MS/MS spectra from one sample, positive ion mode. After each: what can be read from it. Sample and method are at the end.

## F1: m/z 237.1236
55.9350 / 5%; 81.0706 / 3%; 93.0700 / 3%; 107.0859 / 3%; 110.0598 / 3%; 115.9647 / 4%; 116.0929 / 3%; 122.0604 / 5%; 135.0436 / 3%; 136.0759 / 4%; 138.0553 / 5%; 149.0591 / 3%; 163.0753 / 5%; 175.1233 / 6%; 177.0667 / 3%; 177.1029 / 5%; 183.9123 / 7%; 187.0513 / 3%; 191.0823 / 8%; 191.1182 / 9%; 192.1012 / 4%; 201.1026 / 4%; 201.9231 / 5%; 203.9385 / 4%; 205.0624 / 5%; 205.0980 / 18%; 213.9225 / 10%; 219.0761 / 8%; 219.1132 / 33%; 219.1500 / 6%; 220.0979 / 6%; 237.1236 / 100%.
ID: The ion is C12H17N2O3+. Confidence 0.97. Eluted at 1.4 min.
Annotated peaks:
m/z 237.1236 precursor
m/z 220.0979 C12H14NO3+
m/z 219.1132 C12H15N2O2+
m/z 205.0980 C11H13N2O2+
m/z 201.1026 C12H13N2O+
m/z 191.1182 C11H15N2O+
m/z 191.0823 C10H11N2O2+
m/z 177.1029 C10H13N2O+
m/z 177.0667 C9H9N2O2+
m/z 175.1233 C11H15N2+
m/z 163.0753 C10H11O2+
m/z 138.0553 C7H8NO2+
m/z 136.0759 C8H10NO+
m/z 135.0436 C8H7O2+
m/z 122.0604 C7H8NO+
m/z 110.0598 C6H8NO+
m/z 107.0859 C8H11+
m/z 93.0700 C7H9+
m/z 81.0706 C6H9+

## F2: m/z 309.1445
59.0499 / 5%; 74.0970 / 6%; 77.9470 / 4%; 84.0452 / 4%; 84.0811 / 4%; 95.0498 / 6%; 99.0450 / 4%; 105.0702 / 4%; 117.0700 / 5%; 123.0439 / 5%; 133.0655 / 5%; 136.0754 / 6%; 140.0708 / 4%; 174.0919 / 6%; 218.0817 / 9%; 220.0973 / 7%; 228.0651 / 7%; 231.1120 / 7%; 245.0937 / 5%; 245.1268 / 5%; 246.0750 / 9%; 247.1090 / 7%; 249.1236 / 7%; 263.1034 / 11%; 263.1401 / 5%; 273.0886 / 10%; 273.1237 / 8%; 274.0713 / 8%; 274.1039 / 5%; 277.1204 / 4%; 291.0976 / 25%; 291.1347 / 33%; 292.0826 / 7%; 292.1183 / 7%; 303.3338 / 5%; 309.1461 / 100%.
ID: The ion is C15H21N2O5+. Confidence 0.96. Eluted at 1.4 min.
Annotated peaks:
m/z 309.1461 precursor
m/z 292.1183 C15H18NO5+
m/z 291.1347 C15H19N2O4+
m/z 273.1237 C15H17N2O3+
m/z 263.1401 C14H19N2O3+
m/z 263.1034 C13H15N2O4+
m/z 249.1236 C13H17N2O3+
m/z 247.1090 C13H15N2O3+
m/z 245.0937 C13H13N2O3+
m/z 220.0973 C12H14NO3+
m/z 218.0817 C12H12NO3+
m/z 174.0919 C11H12NO+
m/z 140.0708 C7H10NO2+
m/z 136.0754 C8H10NO+
m/z 133.0655 C9H9O+
m/z 123.0439 C7H7O2+
m/z 117.0700 C9H9+
m/z 105.0702 C8H9+
m/z 99.0450 C5H7O2+
m/z 95.0498 C6H7O+
m/z 84.0811 C5H10N+
m/z 84.0452 C4H6NO+
m/z 74.0970 C4H12N+
m/z 59.0499 C3H7O+

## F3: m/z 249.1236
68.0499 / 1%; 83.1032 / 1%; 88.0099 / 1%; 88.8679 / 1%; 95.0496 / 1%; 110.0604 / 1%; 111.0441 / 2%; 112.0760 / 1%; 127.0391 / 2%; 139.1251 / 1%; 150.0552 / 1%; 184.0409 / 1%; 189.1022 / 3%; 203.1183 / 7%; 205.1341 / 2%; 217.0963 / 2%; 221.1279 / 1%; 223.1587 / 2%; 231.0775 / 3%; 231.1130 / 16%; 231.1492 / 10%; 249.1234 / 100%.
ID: The ion is C13H17N2O3+. Confidence 0.99. Eluted at 1.4 min.
Annotated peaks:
m/z 249.1234 precursor
m/z 231.1130 C13H15N2O2+
m/z 205.1341 C12H17N2O+
m/z 203.1183 C12H15N2O+
m/z 189.1022 C11H13N2O+
m/z 150.0552 C8H8NO2+
m/z 127.0391 C6H7O3+
m/z 112.0760 C6H10NO+
m/z 111.0441 C6H7O2+
m/z 110.0604 C6H8NO+
m/z 95.0496 C6H7O+
m/z 68.0499 C4H6N+

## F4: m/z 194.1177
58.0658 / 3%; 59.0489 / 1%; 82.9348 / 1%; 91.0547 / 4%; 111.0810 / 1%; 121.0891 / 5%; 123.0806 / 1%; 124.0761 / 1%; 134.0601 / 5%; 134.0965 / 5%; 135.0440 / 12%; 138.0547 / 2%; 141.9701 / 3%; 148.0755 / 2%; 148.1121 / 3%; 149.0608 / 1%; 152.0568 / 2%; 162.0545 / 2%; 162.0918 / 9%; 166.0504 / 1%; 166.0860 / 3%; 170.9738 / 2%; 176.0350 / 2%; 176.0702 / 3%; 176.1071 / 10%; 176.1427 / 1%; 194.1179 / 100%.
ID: The ion is C11H16NO2+. Confidence 1.00. Eluted at 1.4 min.
Annotated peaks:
m/z 194.1179 precursor
m/z 176.1071 C11H14NO+
m/z 166.0860 C9H12NO2+
m/z 162.0918 C10H12NO+
m/z 149.0608 C9H9O2+
m/z 148.1121 C10H14N+
m/z 148.0755 C9H10NO+
m/z 138.0547 C7H8NO2+
m/z 135.0440 C8H7O2+
m/z 134.0965 C9H12N+
m/z 134.0601 C8H8NO+
m/z 124.0761 C7H10NO+
m/z 123.0806 C8H11O+
m/z 121.0891 C8H11N+•
m/z 111.0810 C7H11O+
m/z 91.0547 C7H7+
m/z 59.0489 C3H7O+
m/z 58.0658 C3H8N+

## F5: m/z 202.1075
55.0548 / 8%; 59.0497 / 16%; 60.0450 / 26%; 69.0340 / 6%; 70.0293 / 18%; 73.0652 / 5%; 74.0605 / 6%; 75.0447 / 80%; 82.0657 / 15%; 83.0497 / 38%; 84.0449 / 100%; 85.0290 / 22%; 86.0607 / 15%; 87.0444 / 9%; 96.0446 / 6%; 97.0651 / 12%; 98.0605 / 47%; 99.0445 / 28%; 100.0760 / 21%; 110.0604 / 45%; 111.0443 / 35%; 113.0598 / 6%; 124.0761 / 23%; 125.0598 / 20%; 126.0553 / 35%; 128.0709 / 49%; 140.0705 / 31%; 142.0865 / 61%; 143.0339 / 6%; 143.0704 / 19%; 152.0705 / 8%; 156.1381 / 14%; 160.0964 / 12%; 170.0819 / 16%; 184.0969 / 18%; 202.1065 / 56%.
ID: The ion is C9H16NO4+. Confidence 1.00. Eluted at 1.4 min.
Annotated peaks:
m/z 202.1065 precursor
m/z 184.0969 C9H14NO3+
m/z 170.0819 C8H12NO3+
m/z 160.0964 C7H14NO3+
m/z 152.0705 C8H10NO2+
m/z 143.0704 C7H11O3+
m/z 143.0339 C6H7O4+
m/z 142.0865 C7H12NO2+
m/z 140.0705 C7H10NO2+
m/z 128.0709 C6H10NO2+
m/z 126.0553 C6H8NO2+
m/z 125.0598 C7H9O2+
m/z 124.0761 C7H10NO+
m/z 113.0598 C6H9O2+
m/z 111.0443 C6H7O2+
m/z 110.0604 C6H8NO+
m/z 100.0760 C5H10NO+
m/z 99.0445 C5H7O2+
m/z 98.0605 C5H8NO+
m/z 97.0651 C6H9O+
m/z 96.0446 C5H6NO+
m/z 87.0444 C4H7O2+
m/z 86.0607 C4H8NO+
m/z 85.0290 C4H5O2+
m/z 84.0449 C4H6NO+
m/z 83.0497 C5H7O+
m/z 82.0657 C5H8N+
m/z 75.0447 C3H7O2+
m/z 74.0605 C3H8NO+
m/z 73.0652 C4H9O+
m/z 70.0293 C3H4NO+
m/z 69.0340 C4H5O+
m/z 60.0450 C2H6NO+
m/z 59.0497 C3H7O+
m/z 55.0548 C4H7+

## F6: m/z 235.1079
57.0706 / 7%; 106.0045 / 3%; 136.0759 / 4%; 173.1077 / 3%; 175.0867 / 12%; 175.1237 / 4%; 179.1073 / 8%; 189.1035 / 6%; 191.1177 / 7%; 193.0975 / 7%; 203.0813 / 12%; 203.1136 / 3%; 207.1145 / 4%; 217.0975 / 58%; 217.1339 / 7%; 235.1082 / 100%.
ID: The ion is C12H15N2O3+. Confidence 1.00. Eluted at 1.4 min.
Annotated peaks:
m/z 235.1082 precursor
m/z 217.0975 C12H13N2O2+
m/z 203.0813 C11H11N2O2+
m/z 193.0975 C10H13N2O2+
m/z 191.1177 C11H15N2O+
m/z 189.1035 C11H13N2O+
m/z 179.1073 C11H15O2+
m/z 175.0867 C10H11N2O+
m/z 173.1077 C11H13N2+
m/z 136.0759 C8H10NO+
m/z 57.0706 C4H9+

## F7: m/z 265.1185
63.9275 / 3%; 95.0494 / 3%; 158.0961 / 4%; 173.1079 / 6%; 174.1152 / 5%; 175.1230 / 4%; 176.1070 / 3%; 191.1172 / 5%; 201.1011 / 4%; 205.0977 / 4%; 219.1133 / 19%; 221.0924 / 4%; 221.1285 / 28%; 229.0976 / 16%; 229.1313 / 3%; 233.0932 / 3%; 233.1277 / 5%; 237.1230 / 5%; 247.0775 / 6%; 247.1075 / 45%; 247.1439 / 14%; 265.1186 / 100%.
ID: The ion is C13H17N2O4+. Confidence 1.00. Eluted at 1.4 min.
Annotated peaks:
m/z 265.1186 precursor
m/z 247.1075 C13H15N2O3+
m/z 233.0932 C12H13N2O3+
m/z 229.0976 C13H13N2O2+
m/z 221.1285 C12H17N2O2+
m/z 221.0924 C11H13N2O3+
m/z 219.1133 C12H15N2O2+
m/z 205.0977 C11H13N2O2+
m/z 176.1070 C11H14NO+
m/z 175.1230 C11H15N2+
m/z 174.1152 C11H14N2+•
m/z 173.1079 C11H13N2+
m/z 158.0961 C11H12N+
m/z 95.0494 C6H7O+

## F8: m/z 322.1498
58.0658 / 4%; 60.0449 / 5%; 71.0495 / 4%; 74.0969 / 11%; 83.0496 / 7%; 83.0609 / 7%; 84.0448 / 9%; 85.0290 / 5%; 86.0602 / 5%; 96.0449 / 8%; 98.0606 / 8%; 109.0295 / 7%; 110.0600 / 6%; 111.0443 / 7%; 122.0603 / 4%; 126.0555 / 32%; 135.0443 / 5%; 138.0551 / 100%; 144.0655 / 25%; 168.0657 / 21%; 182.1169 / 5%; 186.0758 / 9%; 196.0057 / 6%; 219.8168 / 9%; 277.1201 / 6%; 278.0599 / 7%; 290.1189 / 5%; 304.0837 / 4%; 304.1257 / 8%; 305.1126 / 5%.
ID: C13H24NO8+; most likely C13H23NO8 as [M+H]+. No structure assigned. Confidence 0.95. Eluted at 1.4 min.
Annotated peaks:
m/z 186.0758 C8H12NO4+
m/z 168.0657 C8H10NO3+
m/z 144.0655 C6H10NO3+
m/z 138.0551 C7H8NO2+
m/z 135.0443 C8H7O2+
m/z 126.0555 C6H8NO2+
m/z 111.0443 C6H7O2+
m/z 110.0600 C6H8NO+
m/z 109.0295 C6H5O2+
m/z 98.0606 C5H8NO+
m/z 96.0449 C5H6NO+
m/z 86.0602 C4H8NO+
m/z 85.0290 C4H5O2+
m/z 84.0448 C4H6NO+
m/z 83.0496 C5H7O+
m/z 74.0969 C4H12N+
m/z 60.0449 C2H6NO+
m/z 58.0658 C3H8N+
Chance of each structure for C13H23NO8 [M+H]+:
COC(=O)C(C)OC1C(O)C(CO)OC(OC)C1NC(C)=O 30%
CC(=O)NC1C(OCCCCC(=O)O)OC(CO)C(O)C1O 3%
other 67%

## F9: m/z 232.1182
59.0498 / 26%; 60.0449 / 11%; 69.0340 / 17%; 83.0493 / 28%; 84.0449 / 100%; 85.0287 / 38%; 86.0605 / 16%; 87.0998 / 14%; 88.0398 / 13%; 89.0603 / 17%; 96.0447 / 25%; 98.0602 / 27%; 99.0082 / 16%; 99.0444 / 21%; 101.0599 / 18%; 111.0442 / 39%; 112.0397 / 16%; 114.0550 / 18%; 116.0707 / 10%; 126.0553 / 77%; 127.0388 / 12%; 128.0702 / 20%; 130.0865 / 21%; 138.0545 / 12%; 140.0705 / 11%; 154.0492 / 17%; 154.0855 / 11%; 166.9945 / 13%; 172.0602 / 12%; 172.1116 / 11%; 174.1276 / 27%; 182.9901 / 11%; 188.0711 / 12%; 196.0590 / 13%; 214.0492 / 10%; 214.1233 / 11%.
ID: The ion is C10H18NO5+. Confidence 0.99. Eluted at 1.4 min.
Annotated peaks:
m/z 172.0602 C7H10NO4+
m/z 140.0705 C7H10NO2+
m/z 138.0545 C7H8NO2+
m/z 130.0865 C6H12NO2+
m/z 128.0702 C6H10NO2+
m/z 127.0388 C6H7O3+
m/z 126.0553 C6H8NO2+
m/z 116.0707 C5H10NO2+
m/z 114.0550 C5H8NO2+
m/z 112.0397 C5H6NO2+
m/z 111.0442 C6H7O2+
m/z 101.0599 C5H9O2+
m/z 99.0444 C5H7O2+
m/z 99.0082 C4H3O3+
m/z 98.0602 C5H8NO+
m/z 96.0447 C5H6NO+
m/z 89.0603 C4H9O2+
m/z 88.0398 C3H6NO2+
m/z 86.0605 C4H8NO+
m/z 85.0287 C4H5O2+
m/z 84.0449 C4H6NO+
m/z 83.0493 C5H7O+
m/z 69.0340 C4H5O+
m/z 60.0449 C2H6NO+
m/z 59.0498 C3H7O+

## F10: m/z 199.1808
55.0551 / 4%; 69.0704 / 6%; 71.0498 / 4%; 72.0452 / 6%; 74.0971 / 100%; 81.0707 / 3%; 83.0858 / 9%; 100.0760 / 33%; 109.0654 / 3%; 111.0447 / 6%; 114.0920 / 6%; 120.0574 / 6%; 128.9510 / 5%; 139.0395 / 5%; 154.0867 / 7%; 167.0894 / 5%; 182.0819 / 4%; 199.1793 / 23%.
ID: C11H23N2O+; most likely C11H22N2O as [M+H]+. No structure assigned. Confidence 0.92. Eluted at 1.4 min.
Annotated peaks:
m/z 199.1793 precursor
m/z 114.0920 C6H12NO+
m/z 100.0760 C5H10NO+
m/z 83.0858 C6H11+
m/z 74.0971 C4H12N+
m/z 72.0452 C3H6NO+
m/z 69.0704 C5H9+
m/z 55.0551 C4H7+
Chance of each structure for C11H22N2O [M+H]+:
3-cyclohexyl-1,1-diethylurea, CCN(CC)C(=O)NC1CCCCC1 20%
other 80%

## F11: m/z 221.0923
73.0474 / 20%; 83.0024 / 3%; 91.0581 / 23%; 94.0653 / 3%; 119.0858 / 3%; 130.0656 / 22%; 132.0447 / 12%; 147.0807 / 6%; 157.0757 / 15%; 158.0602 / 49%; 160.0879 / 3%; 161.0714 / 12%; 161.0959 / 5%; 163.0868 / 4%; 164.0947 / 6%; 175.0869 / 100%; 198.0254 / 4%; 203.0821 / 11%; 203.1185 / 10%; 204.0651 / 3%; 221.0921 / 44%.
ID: The ion is C11H13N2O3+. Confidence 1.00. Eluted at 1.3 min.
Annotated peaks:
m/z 221.0921 precursor
m/z 203.0821 C11H11N2O2+
m/z 175.0869 C10H11N2O+
m/z 163.0868 C9H11N2O+
m/z 161.0714 C9H9N2O+
m/z 158.0602 C10H8NO+
m/z 157.0757 C10H9N2+
m/z 147.0807 C10H11O+
m/z 132.0447 C8H6NO+
m/z 130.0656 C9H8N+

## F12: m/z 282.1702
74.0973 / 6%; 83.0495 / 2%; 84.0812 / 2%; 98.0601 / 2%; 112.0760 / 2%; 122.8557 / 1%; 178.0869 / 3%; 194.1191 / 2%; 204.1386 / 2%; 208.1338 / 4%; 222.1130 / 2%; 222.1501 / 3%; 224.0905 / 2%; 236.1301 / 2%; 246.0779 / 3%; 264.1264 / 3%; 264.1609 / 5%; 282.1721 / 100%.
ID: The ion is C15H24NO4+. Confidence 0.98. Eluted at 1.4 min.
Annotated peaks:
m/z 282.1721 precursor
m/z 264.1609 C15H22NO3+
m/z 222.1501 C13H20NO2+
m/z 222.1130 C12H16NO3+
m/z 208.1338 C12H18NO2+
m/z 204.1386 C13H18NO+
m/z 194.1191 C11H16NO2+
m/z 178.0869 C10H12NO2+
m/z 112.0760 C6H10NO+
m/z 98.0601 C5H8NO+
m/z 84.0812 C5H10N+
m/z 83.0495 C5H7O+
m/z 74.0973 C4H12N+
Chance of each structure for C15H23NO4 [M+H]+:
11-azaartemisinin, CC1CCC2C(C)C(O)=NC3OC4(C)CCC1C32OO4 30%
CCCC(=NC)C1=C(O)CC(C)(C)C(C(=O)OC)C1=O 8%
other 62%

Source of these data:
Source given for the study: environmental samples
Acquired on: Q Exactive HF
Preparation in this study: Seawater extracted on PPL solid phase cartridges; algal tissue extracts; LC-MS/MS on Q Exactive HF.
Material: seawater dissolved organic matter
Setting: kelp forest site 2
Extract: PPL solid phase extraction
Water position: Mid_water
Data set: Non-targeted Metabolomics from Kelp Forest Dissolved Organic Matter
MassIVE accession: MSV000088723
